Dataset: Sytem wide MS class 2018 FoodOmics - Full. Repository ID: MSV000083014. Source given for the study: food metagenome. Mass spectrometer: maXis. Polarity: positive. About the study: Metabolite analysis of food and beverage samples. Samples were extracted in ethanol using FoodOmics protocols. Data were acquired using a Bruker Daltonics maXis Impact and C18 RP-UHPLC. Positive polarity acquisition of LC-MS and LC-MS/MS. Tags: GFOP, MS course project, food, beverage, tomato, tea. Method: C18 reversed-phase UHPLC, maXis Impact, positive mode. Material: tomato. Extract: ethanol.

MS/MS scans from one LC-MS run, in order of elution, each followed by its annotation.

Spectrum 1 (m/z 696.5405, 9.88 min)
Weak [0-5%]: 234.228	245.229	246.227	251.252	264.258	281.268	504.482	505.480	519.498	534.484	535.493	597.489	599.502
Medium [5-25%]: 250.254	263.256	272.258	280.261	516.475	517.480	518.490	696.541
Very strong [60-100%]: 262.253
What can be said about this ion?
C40H74NO8+; most likely C40H73NO8 as [M+H]+. No structure assigned. (p = 0.99).
Fragment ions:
  262.253 C18H32N+
  272.258 C16H34NO2+
  516.475 C34H62NO2+
  518.490 C34H64NO2+
  534.484 C34H64NO3+
  597.489 C39H65O4+
  696.541 C40H74NO8+ precursor

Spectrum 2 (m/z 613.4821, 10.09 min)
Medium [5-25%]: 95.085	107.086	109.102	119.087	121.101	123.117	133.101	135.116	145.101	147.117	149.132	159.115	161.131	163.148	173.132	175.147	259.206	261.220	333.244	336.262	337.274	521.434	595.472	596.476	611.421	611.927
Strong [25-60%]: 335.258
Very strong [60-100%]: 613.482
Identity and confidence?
The ion is C39H65O5+. Likely class: Glycerolipids. (p = 1.00).
Fragment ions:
  95.085 C7H11+
  107.086 C8H11+
  109.102 C8H13+
  121.101 C9H13+
  123.117 C9H15+
  133.101 C10H13+
  135.116 C10H15+
  145.101 C11H13+
  147.117 C11H15+
  149.132 C11H17+
  161.131 C12H17+
  163.148 C12H19+
  173.132 C13H17+
  175.147 C13H19+
  259.206 C18H27O+
  261.220 C18H29O+
  335.258 C21H35O3+
  337.274 C21H37O3+
  521.434 C36H57O2+
  595.472 C39H63O4+
  613.482 C39H65O5+ precursor

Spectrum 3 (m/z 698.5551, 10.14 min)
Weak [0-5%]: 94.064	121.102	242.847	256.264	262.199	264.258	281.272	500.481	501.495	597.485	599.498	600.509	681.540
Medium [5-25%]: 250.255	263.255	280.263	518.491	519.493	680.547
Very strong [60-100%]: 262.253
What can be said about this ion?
C40H76NO8+; most likely C40H75NO8 as [M+H]+. No structure assigned. (p = 0.99).
Fragment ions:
  262.253 C18H32N+
  280.263 C18H34NO+
  500.481 C34H62NO+
  518.491 C34H64NO2+
  680.547 C40H74NO7+

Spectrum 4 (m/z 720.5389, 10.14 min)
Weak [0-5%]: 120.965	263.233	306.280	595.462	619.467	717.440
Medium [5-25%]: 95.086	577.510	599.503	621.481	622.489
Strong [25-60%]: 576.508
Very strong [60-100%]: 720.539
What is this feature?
[M+Na]+ of HexCer 34:2;O2, C40H75NO8. Another ion of the same compound would help confirm this. (p = 0.93).
Fragment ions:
  95.086 C7H11+
  263.233 C16H32NaO+
  599.503 C39H67O4+
  720.539 C40H75NNaO8+ precursor

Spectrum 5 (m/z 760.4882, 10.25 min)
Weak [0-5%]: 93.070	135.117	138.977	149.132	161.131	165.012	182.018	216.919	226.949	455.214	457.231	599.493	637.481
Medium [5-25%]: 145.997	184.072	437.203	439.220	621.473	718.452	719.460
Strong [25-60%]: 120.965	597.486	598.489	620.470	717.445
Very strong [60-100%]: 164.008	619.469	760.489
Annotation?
The ion is C41H72NNaO8P+. Likely class: Glycerophospholipids. (p = 0.98).
Fragment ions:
  93.070 C7H9+
  145.997 C2H6NNaO3P+
  164.008 C2H8NNaO4P+
  439.220 C21H37NaO6P+
  455.214 C21H37NaO7P+
  457.231 C21H39NaO7P+
  717.445 C39H67NaO8P+
  718.452 C39H68NaO8P+•
  760.489 C41H72NNaO8P+ precursor

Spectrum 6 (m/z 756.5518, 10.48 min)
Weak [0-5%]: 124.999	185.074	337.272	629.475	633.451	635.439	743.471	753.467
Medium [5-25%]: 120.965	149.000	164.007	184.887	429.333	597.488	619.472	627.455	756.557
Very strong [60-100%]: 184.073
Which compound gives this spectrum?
phosphatidylcholine; PC 34:3; C42H78NO8P; [M+H]+.
Fragment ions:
  124.999 C2H6O4P+
  149.000 C4H6O4P+
  184.073 C5H15NO4P+
  337.272 C21H37O3+
  429.333 C28H45O3+
  597.488 C39H65O4+
  619.472 C41H63O4+
  627.455 C39H64O4P+
  756.557 C42H79NO8P+ precursor
